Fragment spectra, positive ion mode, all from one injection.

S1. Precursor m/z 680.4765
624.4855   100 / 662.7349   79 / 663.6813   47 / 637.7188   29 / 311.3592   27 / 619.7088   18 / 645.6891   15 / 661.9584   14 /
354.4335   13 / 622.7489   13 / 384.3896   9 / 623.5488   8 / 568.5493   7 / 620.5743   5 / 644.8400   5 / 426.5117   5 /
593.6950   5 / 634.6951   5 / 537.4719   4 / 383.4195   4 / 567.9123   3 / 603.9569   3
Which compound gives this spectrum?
No confident match or formula. tR 61.6 min.

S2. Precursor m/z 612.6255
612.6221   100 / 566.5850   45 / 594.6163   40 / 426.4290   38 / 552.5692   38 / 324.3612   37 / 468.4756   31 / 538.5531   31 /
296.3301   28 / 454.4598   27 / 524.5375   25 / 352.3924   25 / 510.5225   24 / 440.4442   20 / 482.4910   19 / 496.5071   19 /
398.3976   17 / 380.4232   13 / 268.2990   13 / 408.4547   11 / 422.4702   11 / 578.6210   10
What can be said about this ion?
Ion C39H82NO3+; neutral C39H81NO3, RDBE 0; structure open. tR 61.6 min.
Peak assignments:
  612.6221 precursor
  594.6163 C39H80NO2+ (H2O lost)
  566.5850 C37H76NO2+ (C2H6O lost)
  552.5692 C36H74NO2+ (C3H8O lost)
  538.5531 C35H72NO2+ (C4H10O lost)
  524.5375 C34H70NO2+ (C5H12O lost)
  510.5225 C33H68NO2+
  496.5071 C32H66NO2+
  482.4910 C31H64NO2+
  468.4756 C30H62NO2+
  454.4598 C29H60NO2+
  440.4442 C28H58NO2+
  426.4290 C27H56NO2+
  422.4702 C29H60N+
  408.4547 C28H58N+
  398.3976 C25H52NO2+
  380.4232 C26H54N+
  352.3924 C24H50N+
  324.3612 C22H46N+
  296.3301 C20H42N+
  268.2990 C18H38N+

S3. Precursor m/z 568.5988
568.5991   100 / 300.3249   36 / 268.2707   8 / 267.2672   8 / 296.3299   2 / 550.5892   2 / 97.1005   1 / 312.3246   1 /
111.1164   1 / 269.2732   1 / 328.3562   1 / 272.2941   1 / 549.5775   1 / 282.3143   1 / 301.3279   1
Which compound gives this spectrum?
C37H78NO2+ fits the precursor and fragments; [M+H]+ of C37H77NO2. Structure not assigned. tR 62.0 min.
Peak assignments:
  568.5991 precursor
  550.5892 C37H76NO+ (H2O lost)
  300.3249 C19H42NO+
  296.3299 C20H42N+
  267.2672 C18H35O+

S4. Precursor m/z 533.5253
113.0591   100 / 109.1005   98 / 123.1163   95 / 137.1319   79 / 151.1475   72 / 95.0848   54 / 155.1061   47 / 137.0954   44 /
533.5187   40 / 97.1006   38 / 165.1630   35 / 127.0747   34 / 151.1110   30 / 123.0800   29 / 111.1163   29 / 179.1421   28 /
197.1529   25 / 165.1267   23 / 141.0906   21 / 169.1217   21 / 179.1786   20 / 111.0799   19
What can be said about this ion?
Likely formula C36H68O2 ([M+H]+, ion C36H69O2+). (p = 0.89). tR 62.2 min.
Peak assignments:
  197.1529 C12H21O2+
  179.1786 C13H23+
  179.1421 C12H19O+
  169.1217 C10H17O2+
  165.1630 C12H21+
  165.1267 C11H17O+
  155.1061 C9H15O2+
  151.1475 C11H19+
  151.1110 C10H15O+
  141.0906 C8H13O2+
  137.1319 C10H17+
  137.0954 C9H13O+
  127.0747 C7H11O2+
  123.1163 C9H15+
  123.0800 C8H11O+
  113.0591 C6H9O2+
  111.1163 C8H15+
  111.0799 C7H11O+
  109.1005 C8H13+
  97.1006 C7H13+
  95.0848 C7H11+

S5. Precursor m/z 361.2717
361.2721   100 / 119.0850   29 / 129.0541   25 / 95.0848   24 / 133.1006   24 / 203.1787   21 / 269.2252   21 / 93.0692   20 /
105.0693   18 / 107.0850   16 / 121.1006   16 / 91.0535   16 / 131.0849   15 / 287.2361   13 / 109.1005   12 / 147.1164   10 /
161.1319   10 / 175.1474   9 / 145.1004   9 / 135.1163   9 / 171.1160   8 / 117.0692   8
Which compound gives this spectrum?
Composition C23H37O3+; not identified further. (p = 1.00). tR 62.3 min.
Peak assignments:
  361.2721 precursor
  287.2361 C20H31O+ (C3H6O2 lost)
  269.2252 C20H29+ (C3H8O3 lost)
  203.1787 C15H23+
  175.1474 C13H19+
  171.1160 C13H15+
  161.1319 C12H17+
  147.1164 C11H15+
  145.1004 C11H13+
  135.1163 C10H15+
  133.1006 C10H13+
  131.0849 C10H11+
  129.0541 C6H9O3+
  121.1006 C9H13+
  119.0850 C9H11+
  117.0692 C9H9+
  109.1005 C8H13+
  107.0850 C8H11+
  105.0693 C8H9+
  95.0848 C7H11+
  93.0692 C7H9+
  91.0535 C7H7+

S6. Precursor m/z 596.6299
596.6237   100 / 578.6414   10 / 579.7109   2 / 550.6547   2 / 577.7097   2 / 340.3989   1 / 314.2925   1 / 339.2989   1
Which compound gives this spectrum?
Unassigned. tR 62.4 min.

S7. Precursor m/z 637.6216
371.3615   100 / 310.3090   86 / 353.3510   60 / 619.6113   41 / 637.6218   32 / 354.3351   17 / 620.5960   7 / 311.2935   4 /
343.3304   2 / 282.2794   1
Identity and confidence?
Likely formula C40H80N2O3 ([M+H]+, ion C40H81N2O3+). Likely class: Fatty Acyls. (p = 1.00). tR 62.5 min.
Peak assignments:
  637.6218 precursor
  620.5960 C40H78NO3+ (NH3 lost)
  619.6113 C40H79N2O2+ (H2O lost)
  371.3615 C22H47N2O2+
  354.3351 C22H44NO2+
  353.3510 C22H45N2O+
  310.3090 C20H40NO+
Ranked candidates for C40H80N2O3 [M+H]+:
  CCCCCCCCCCCCCCCCCC(=O)NCCN(CCO)C(=O)CCCCCCCCCCCCCCCCC 0.45
  CCCCCCCCCCCCCCCCCC(=O)OCCN(CCN)C(=O)CCCCCCCCCCCCCCCCC (in silico) 0.08
  other 0.47

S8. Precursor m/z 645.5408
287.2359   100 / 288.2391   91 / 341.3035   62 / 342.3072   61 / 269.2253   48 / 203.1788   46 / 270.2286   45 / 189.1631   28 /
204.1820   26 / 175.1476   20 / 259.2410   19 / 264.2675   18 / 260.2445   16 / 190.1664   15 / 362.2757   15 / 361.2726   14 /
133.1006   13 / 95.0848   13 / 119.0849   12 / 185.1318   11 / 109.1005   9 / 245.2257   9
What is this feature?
Likely formula C41H72O5 ([M+H]+, ion C41H73O5+). Likely class: Glycerolipids. (p = 0.94). tR 62.7 min.
Peak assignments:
  361.2726 C23H37O3+
  341.3035 C21H41O3+
  287.2359 C20H31O+
  269.2253 C20H29+
  259.2410 C19H31+
  245.2257 C18H29+
  203.1788 C15H23+
  189.1631 C14H21+
  185.1318 C14H17+
  175.1476 C13H19+
  133.1006 C10H13+
  119.0849 C9H11+
  109.1005 C8H13+
  95.0848 C7H11+

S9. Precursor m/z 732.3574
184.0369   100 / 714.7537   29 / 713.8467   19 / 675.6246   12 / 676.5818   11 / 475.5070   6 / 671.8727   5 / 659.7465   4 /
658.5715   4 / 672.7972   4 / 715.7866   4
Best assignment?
Unassigned. tR 63.1 min.

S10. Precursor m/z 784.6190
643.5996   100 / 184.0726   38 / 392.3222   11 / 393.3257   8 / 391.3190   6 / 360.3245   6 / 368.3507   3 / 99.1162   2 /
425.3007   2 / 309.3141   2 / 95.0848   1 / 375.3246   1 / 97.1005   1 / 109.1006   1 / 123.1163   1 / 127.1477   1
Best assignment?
Composition C45H87NO7P+; not identified further. Likely class: Glycerophospholipids. (p = 0.99). tR 63.3 min.
Peak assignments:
  643.5996 C43H79O3+
  391.3190 C25H43O3+
  360.3245 C24H42NO+
  184.0726 C5H15NO4P+

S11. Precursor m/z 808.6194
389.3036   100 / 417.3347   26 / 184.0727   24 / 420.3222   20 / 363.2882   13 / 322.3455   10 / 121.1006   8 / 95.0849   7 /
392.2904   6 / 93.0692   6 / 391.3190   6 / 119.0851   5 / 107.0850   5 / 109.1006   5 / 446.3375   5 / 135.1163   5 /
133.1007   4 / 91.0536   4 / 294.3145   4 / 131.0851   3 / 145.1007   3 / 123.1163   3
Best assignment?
Composition C47H87NO7P+; not identified further. Likely class: Glycerophospholipids. (p = 1.00). tR 63.5 min.
Peak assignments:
  446.3375 C24H49NO4P+
  417.3347 C27H45O3+
  392.2904 C20H43NO4P+
  391.3190 C25H43O3+
  389.3036 C25H41O3+
  363.2882 C23H39O3+
  322.3455 C22H44N+
  184.0727 C5H15NO4P+
  135.1163 C10H15+
  133.1007 C10H13+
  121.1006 C9H13+
  119.0851 C9H11+
  109.1006 C8H13+
  107.0850 C8H11+
  95.0849 C7H11+
  93.0692 C7H9+
  91.0536 C7H7+

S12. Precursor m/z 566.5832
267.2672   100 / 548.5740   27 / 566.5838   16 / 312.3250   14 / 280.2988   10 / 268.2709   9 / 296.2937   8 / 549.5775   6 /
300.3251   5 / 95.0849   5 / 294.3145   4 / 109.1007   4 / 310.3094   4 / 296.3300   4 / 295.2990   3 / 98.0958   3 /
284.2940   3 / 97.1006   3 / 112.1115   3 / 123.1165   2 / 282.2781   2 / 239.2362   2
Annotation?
Composition C37H76NO2+; not identified further. (p = 0.99). tR 63.5 min.
Peak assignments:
  566.5838 precursor
  548.5740 C37H74NO+ (H2O lost)
  312.3250 C20H42NO+
  310.3094 C20H40NO+
  300.3251 C19H42NO+
  296.2937 C19H38NO+
  294.3145 C20H40N+
  280.2988 C19H38N+
  267.2672 C18H35O+
  109.1007 C8H13+
  95.0849 C7H11+

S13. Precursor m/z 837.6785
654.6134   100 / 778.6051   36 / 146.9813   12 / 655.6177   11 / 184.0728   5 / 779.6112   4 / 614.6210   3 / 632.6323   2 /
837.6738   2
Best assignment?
Likely formula C47H95N2O6P ([M+Na]+, ion C47H95N2NaO6P+). Likely class: Sphingolipids. (p = 0.99). tR 64.1 min.
Peak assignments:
  837.6738 precursor
  778.6051 C44H86NNaO6P+ (C3H9N lost)
  146.9813 C2H5NaO4P+

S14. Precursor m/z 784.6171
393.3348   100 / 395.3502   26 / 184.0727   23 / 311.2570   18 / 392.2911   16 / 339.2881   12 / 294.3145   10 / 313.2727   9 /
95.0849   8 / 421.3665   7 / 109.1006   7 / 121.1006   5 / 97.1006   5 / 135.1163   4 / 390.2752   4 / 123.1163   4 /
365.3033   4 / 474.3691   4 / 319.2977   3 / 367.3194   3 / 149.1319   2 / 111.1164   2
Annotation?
Composition C45H87NO7P+; not identified further. Likely class: Glycerophospholipids. (p = 1.00). tR 64.3 min.
Peak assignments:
  421.3665 C27H49O3+
  395.3502 C25H47O3+
  393.3348 C25H45O3+
  339.2881 C21H39O3+
  313.2727 C19H37O3+
  311.2570 C19H35O3+
  294.3145 C20H40N+
  184.0727 C5H15NO4P+
  135.1163 C10H15+
  121.1006 C9H13+
  109.1006 C8H13+
  97.1006 C7H13+
  95.0849 C7H11+

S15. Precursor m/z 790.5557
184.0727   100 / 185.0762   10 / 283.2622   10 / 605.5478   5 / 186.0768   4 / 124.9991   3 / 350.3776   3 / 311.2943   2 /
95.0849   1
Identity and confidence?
Likely formula C42H80NO10P ([M+H]+, ion C42H81NO10P+). Likely class: Glycerophospholipids. (p = 0.92). tR 64.4 min.
Peak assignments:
  605.5478 C39H73O4+
  283.2622 C18H35O2+
  184.0727 C5H15NO4P+

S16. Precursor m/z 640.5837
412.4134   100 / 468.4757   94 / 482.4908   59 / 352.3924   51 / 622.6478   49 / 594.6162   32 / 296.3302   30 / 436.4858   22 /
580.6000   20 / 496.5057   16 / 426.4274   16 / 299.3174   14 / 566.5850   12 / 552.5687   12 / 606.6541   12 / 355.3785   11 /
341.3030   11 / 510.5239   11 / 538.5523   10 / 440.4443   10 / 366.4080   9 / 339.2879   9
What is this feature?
Composition C39H78NO5+; not identified further. Likely class: Glycerolipids. (p = 0.99). tR 64.5 min.
Peak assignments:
  566.5850 C37H76NO2+ (C2H2O3 lost)
  552.5687 C36H74NO2+ (C3H4O3 lost)
  538.5523 C35H72NO2+
  510.5239 C33H68NO2+
  496.5057 C32H66NO2+
  482.4908 C31H64NO2+
  468.4757 C30H62NO2+
  440.4443 C28H58NO2+
  436.4858 C30H62N+
  426.4274 C27H56NO2+
  412.4134 C26H54NO2+
  366.4080 C25H52N+
  352.3924 C24H50N+
  341.3030 C21H41O3+
  339.2879 C21H39O3+
  296.3302 C20H42N+

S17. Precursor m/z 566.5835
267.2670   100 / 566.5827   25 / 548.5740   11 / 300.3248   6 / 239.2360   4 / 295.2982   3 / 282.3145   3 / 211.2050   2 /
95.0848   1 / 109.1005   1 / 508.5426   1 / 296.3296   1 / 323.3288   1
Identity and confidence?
Likely formula C37H75NO2 ([M+H]+, ion C37H76NO2+). (p = 0.91). tR 64.5 min.
Peak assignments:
  566.5827 precursor
  548.5740 C37H74NO+ (H2O lost)
  300.3248 C19H42NO+
  267.2670 C18H35O+

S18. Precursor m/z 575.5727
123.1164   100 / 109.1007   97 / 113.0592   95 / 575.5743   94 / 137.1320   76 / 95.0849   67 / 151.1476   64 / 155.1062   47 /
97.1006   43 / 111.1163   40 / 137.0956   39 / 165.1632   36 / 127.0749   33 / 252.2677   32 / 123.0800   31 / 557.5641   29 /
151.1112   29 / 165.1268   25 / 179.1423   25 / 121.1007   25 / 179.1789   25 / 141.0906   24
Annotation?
Tentative composition C39H75O2+. (p = 0.56). tR 64.8 min.
Peak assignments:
  575.5743 precursor
  557.5641 C39H73O+ (H2O lost)
  179.1789 C13H23+
  179.1423 C12H19O+
  165.1632 C12H21+
  165.1268 C11H17O+
  155.1062 C9H15O2+
  151.1476 C11H19+
  151.1112 C10H15O+
  141.0906 C8H13O2+
  137.1320 C10H17+
  137.0956 C9H13O+
  127.0749 C7H11O2+
  123.1164 C9H15+
  123.0800 C8H11O+
  121.1007 C9H13+
  113.0592 C6H9O2+
  111.1163 C8H15+
  109.1007 C8H13+
  97.1006 C7H13+
  95.0849 C7H11+

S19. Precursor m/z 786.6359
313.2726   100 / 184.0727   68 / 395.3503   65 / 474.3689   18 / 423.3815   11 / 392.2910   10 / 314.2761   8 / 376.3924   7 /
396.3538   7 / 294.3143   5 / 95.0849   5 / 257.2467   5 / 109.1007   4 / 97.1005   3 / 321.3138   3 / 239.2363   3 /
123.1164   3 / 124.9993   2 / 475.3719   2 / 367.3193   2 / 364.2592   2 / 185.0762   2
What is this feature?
Composition C45H89NO7P+; not identified further. Likely class: Glycerophospholipids. (p = 1.00). tR 65.5 min.
Peak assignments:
  474.3689 C26H53NO4P+
  423.3815 C27H51O3+
  395.3503 C25H47O3+
  376.3924 C26H50N+
  313.2726 C19H37O3+
  294.3143 C20H40N+
  257.2467 C16H33O2+
  184.0727 C5H15NO4P+
  95.0849 C7H11+

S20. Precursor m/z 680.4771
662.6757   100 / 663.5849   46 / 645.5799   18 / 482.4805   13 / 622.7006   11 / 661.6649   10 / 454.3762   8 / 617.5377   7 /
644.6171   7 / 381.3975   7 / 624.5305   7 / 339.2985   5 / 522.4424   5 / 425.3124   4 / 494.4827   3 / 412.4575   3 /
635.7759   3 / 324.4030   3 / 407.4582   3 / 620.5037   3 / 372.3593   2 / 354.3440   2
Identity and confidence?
No annotation. tR 65.6 min.

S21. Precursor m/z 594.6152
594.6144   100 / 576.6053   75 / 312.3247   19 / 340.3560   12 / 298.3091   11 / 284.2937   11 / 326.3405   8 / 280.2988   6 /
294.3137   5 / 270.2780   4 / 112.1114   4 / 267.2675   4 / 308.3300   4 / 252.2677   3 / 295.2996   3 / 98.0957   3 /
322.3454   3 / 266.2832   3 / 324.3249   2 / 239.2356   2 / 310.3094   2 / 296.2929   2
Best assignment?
Composition C39H80NO2+; not identified further. (p = 1.00). tR 65.7 min.
Peak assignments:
  594.6144 precursor
  576.6053 C39H78NO+ (H2O lost)
  340.3560 C22H46NO+
  326.3405 C21H44NO+
  312.3247 C20H42NO+
  308.3300 C21H42N+
  298.3091 C19H40NO+
  295.2996 C20H39O+
  294.3137 C20H40N+
  284.2937 C18H38NO+
  280.2988 C19H38N+
  270.2780 C17H36NO+
  267.2675 C18H35O+
  252.2677 C17H34N+
  112.1114 C7H14N+

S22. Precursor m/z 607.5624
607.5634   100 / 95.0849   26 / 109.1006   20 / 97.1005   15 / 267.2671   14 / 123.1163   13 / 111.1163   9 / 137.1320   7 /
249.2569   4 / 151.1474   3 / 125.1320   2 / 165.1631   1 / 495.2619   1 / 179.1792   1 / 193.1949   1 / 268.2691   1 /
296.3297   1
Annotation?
Composition C39H75O4+; not identified further. Likely class: Glycerolipids. (p = 1.00). tR 66.0 min.
Peak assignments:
  607.5634 precursor
  267.2671 C18H35O+
  249.2569 C18H33+
  165.1631 C12H21+
  151.1474 C11H19+
  137.1320 C10H17+
  125.1320 C9H17+
  123.1163 C9H15+
  111.1163 C8H15+
  109.1006 C8H13+
  97.1005 C7H13+
  95.0849 C7H11+

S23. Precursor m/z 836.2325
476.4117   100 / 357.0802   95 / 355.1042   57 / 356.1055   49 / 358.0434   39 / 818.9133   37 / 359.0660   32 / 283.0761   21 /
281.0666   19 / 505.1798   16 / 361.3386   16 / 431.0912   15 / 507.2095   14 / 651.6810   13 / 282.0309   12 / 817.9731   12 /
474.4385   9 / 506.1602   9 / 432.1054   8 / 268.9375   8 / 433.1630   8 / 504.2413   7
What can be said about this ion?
No confident match or formula. tR 66.1 min.

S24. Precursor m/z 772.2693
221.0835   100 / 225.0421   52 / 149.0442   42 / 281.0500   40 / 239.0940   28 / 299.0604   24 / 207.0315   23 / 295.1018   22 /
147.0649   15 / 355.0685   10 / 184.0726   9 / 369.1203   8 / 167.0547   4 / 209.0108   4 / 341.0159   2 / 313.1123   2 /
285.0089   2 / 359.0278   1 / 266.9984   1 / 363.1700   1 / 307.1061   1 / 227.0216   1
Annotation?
No annotation. tR 66.2 min.

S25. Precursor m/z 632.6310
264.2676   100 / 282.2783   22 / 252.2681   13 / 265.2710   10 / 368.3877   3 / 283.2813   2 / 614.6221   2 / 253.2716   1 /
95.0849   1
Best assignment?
Fragments are those of a ceramide. Mass fits Cer 18:1;O2/24:0, C42H83NO3, as [M+H-H2O]+. tR 66.5 min.
Peak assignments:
  282.2783 C18H36NO+
  264.2676 C18H34N+
  252.2681 C17H34N+

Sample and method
Source: Homo sapiens
MS platform: LTQ Orbitrap Velos
Preparation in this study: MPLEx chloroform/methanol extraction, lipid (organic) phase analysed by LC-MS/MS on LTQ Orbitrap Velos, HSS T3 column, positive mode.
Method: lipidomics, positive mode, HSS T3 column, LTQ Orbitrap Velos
Time: 36 h
Extract: MPLEx chloroform phase (lipids)
Material: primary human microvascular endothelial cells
Treatment: icMERS-CoV infection
Title: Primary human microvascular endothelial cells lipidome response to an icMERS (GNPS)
Tags: omics, lipidomics, MERS-CoV
Repository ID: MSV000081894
